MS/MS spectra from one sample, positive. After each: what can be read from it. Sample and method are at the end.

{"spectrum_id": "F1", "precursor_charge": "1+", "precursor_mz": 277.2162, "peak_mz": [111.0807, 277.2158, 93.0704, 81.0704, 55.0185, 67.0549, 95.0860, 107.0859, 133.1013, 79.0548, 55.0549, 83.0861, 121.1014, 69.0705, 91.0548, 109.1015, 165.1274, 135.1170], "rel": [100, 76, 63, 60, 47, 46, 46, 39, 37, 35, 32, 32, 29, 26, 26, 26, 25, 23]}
The ion is C18H29O2+. Estimated probability 1.00. tR 10.1 min.
Fragment ions: 55.0185 C3H3O+; 55.0549 C4H7+; 67.0549 C5H7+; 69.0705 C5H9+; 79.0548 C6H7+; 81.0704 C6H9+; 83.0861 C6H11+; 91.0548 C7H7+; 93.0704 C7H9+; 95.0860 C7H11+; 107.0859 C8H11+; 109.1015 C8H13+; 111.0807 C7H11O+; 121.1014 C9H13+; 133.1013 C10H13+; 135.1170 C10H15+; 165.1274 C11H17O+; 277.2158 precursor

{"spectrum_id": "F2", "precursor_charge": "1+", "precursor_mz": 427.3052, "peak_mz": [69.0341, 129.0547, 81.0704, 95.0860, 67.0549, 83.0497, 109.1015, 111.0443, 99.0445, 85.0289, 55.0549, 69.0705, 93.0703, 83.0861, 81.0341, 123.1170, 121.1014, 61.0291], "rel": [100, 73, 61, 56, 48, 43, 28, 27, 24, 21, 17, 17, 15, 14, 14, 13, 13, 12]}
The ion is C24H43O6+. Likely class: Fatty Acyls. Estimated probability 0.96. tR 10.0 min.
Possible structures (probability): 9% CCCCCC=CCC=CCCCCCCCC(=O)OC(CO)C1OCC(O)C1O as [M+H]+; 4% CCCCCCC(O)CC=CCCCCCCCC(=O)OC(CO)C1OCC(O)C1O as [M+H-H2O]+; 87% not listed
Fragment ions: 55.0549 C4H7+; 61.0291 C2H5O2+; 67.0549 C5H7+; 69.0341 C4H5O+; 69.0705 C5H9+; 81.0341 C5H5O+; 81.0704 C6H9+; 83.0497 C5H7O+; 83.0861 C6H11+; 85.0289 C4H5O2+; 93.0703 C7H9+; 95.0860 C7H11+; 99.0445 C5H7O2+; 109.1015 C8H13+; 111.0443 C6H7O2+; 121.1014 C9H13+; 123.1170 C9H15+; 129.0547 C6H9O3+

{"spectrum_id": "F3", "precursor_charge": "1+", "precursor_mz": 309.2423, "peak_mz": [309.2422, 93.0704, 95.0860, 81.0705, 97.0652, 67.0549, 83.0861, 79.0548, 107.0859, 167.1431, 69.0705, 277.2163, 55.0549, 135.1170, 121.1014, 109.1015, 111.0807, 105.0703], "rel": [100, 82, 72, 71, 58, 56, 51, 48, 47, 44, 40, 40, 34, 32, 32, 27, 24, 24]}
The ion is C19H33O3+. Estimated probability 1.00. tR 10.1 min.
Fragment ions: 55.0549 C4H7+; 67.0549 C5H7+; 69.0705 C5H9+; 79.0548 C6H7+; 81.0705 C6H9+; 83.0861 C6H11+; 93.0704 C7H9+; 95.0860 C7H11+; 97.0652 C6H9O+; 105.0703 C8H9+; 107.0859 C8H11+; 109.1015 C8H13+; 111.0807 C7H11O+; 121.1014 C9H13+; 135.1170 C10H15+; 167.1431 C11H19O+; 277.2163 C18H29O2+ loss of CH4O; 309.2422 precursor

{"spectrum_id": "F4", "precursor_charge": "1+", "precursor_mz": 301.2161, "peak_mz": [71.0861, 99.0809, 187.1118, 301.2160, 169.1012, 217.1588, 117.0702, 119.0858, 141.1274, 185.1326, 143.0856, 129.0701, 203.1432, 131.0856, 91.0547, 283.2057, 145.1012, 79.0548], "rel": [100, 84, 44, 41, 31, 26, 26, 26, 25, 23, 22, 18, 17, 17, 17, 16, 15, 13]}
The ion is C20H29O2+. Estimated probability 0.99. tR 10.1 min.
Fragment ions: 71.0861 C5H11+; 79.0548 C6H7+; 91.0547 C7H7+; 99.0809 C6H11O+; 117.0702 C9H9+; 119.0858 C9H11+; 129.0701 C10H9+; 131.0856 C10H11+; 141.1274 C9H17O+; 143.0856 C11H11+; 145.1012 C11H13+; 169.1012 C13H13+; 185.1326 C14H17+; 187.1118 C13H15O+; 203.1432 C14H19O+ loss of C6H10O; 217.1588 C15H21O+ loss of C5H8O; 283.2057 C20H27O+ loss of H2O; 301.2160 precursor

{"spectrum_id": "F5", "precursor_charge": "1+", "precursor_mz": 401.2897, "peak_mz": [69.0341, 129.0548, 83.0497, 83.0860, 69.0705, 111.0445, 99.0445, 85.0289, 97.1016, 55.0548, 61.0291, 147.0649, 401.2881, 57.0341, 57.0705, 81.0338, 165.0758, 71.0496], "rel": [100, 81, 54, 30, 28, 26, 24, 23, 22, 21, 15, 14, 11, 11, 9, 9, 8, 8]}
The ion is C22H41O6+. Estimated probability 0.98. tR 10.1 min.
Fragment ions: 55.0548 C4H7+; 57.0341 C3H5O+; 57.0705 C4H9+; 61.0291 C2H5O2+; 69.0341 C4H5O+; 69.0705 C5H9+; 71.0496 C4H7O+; 81.0338 C5H5O+; 83.0497 C5H7O+; 83.0860 C6H11+; 85.0289 C4H5O2+; 97.1016 C7H13+; 99.0445 C5H7O2+; 111.0445 C6H7O2+; 129.0548 C6H9O3+; 147.0649 C6H11O4+; 165.0758 C6H13O5+; 401.2881 precursor

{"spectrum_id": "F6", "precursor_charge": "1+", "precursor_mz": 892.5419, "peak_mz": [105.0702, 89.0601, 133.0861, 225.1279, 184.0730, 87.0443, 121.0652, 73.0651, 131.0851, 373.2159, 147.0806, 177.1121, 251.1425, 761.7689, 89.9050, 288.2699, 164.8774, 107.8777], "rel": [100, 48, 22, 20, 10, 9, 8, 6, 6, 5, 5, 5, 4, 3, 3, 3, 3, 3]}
Ion C48H78NO14+, likely [M+NH4]+ of C48H74O14; structure open. Likely class: Benzene and substituted derivatives. Estimated probability 0.93. tR 10.0 min.
Possible structures for C48H74O14 [M+NH4]+ (probability): 30% CC(c1ccccc1)c1ccc(OCCOCCOCCOCCOCCOCCOCCOCCOCCOCCOCCOCCOCCO)c(C(C)c2ccccc2)c1; 70% not listed
Fragment ions: 73.0651 C4H9O+; 87.0443 C4H7O2+; 105.0702 C8H9+; 121.0652 C8H9O+; 131.0851 C10H11+; 147.0806 C10H11O+; 184.0730 C9H12O4+•; 225.1279 C16H17O+

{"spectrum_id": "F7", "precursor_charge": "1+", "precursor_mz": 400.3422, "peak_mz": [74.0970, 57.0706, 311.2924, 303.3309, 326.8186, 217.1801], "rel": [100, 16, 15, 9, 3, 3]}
The ion is C23H46NO4+. Estimated probability 0.99. tR 10.1 min.
Fragment ions: 57.0706 C4H9+; 74.0970 C4H12N+

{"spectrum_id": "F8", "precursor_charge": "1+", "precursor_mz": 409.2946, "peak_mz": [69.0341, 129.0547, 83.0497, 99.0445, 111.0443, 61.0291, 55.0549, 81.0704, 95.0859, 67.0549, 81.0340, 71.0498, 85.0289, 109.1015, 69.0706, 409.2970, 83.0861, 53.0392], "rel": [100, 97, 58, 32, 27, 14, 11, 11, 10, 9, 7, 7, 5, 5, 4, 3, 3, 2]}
The ion is C24H41O5+. Another ion of the same compound would help confirm this. Estimated probability 0.93. tR 10.1 min.
Fragment ions: 55.0549 C4H7+; 61.0291 C2H5O2+; 67.0549 C5H7+; 69.0341 C4H5O+; 71.0498 C4H7O+; 81.0340 C5H5O+; 81.0704 C6H9+; 83.0497 C5H7O+; 85.0289 C4H5O2+; 95.0859 C7H11+; 99.0445 C5H7O2+; 109.1015 C8H13+; 111.0443 C6H7O2+; 129.0547 C6H9O3+; 409.2970 precursor

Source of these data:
Sample origin: Saccharina latissima
MS platform: Q Exactive HF
Preparation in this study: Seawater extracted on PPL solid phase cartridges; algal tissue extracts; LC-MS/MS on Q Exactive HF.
Material: algal tissue extract
Setting: kelp forest site 1
Dataset: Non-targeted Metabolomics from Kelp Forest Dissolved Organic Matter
